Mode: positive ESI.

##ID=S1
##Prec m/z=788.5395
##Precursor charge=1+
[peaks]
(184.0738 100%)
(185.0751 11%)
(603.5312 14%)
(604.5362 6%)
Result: Ion C42H79NO10P+, likely [M+H]+ of C42H78NO10P; structure open. Estimated probability 0.95. Retention 790 s.

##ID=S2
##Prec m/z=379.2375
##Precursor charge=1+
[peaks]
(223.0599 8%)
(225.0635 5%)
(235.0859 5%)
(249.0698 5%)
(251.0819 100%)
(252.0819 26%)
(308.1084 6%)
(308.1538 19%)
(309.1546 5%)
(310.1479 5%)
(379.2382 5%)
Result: Ion C24H31N2O2+, likely [M+H]+ of C24H30N2O2; structure open. Estimated probability 0.97. Retention 556 s.
Peak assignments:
379.2382: C24H31N2O2+ precursor
251.0819: C15H11N2O2+
235.0859: C15H11N2O+
225.0635: C13H9N2O2+
Ranked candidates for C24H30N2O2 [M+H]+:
1,4-bis(pentylamino)anthracene-9,10-dione, CCCCCNc1ccc(NCCCCC)c2c1C(=O)c1ccccc1C2=O: 51%
1,4-bis(3-methylbutylamino)anthracene-9,10-dione, CC(C)CCNc1ccc(NCCC(C)C)c2c1C(=O)c1ccccc1C2=O: 10%
something else: 39%

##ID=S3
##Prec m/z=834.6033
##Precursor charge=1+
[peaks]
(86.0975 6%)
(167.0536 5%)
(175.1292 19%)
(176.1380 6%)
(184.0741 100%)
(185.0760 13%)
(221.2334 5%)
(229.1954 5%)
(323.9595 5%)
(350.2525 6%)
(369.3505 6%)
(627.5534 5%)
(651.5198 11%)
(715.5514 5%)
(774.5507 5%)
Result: Lipid PC 40:6 (C48H84NO8P, [M+H]+); chains and positions are not fixed. Estimated probability 0.99. Retention 618 s.
Peak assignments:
774.5507: C45H77NO7P+ loss of C3H8O
369.3505: C27H45+
229.1954: C17H25+
86.0975: C5H12N+

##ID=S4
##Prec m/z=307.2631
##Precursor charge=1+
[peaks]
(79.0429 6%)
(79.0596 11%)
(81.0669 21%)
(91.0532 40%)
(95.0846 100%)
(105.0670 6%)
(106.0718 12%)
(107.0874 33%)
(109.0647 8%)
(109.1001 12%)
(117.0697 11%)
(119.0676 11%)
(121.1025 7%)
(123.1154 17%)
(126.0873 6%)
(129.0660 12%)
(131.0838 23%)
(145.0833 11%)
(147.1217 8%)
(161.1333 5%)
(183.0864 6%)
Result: The ion is C20H35O2+. Estimated probability 0.99. Retention 510 s.
Peak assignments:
161.1333: C12H17+
131.0838: C10H11+
123.1154: C9H15+
121.1025: C9H13+
117.0697: C9H9+
109.1001: C8H13+
109.0647: C7H9O+
107.0874: C8H11+
95.0846: C7H11+
91.0532: C7H7+

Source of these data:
Source: Mus musculus
Mass spectrometer: maXis
Method: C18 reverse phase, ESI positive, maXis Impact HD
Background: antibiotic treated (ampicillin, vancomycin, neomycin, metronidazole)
Health: healthy
Treatment: gavage of Tyrosocholic acid
Material: jejunum
Extract: methanol-water (7:3)
Title: Antibiotic Mice All Tissue
Accession: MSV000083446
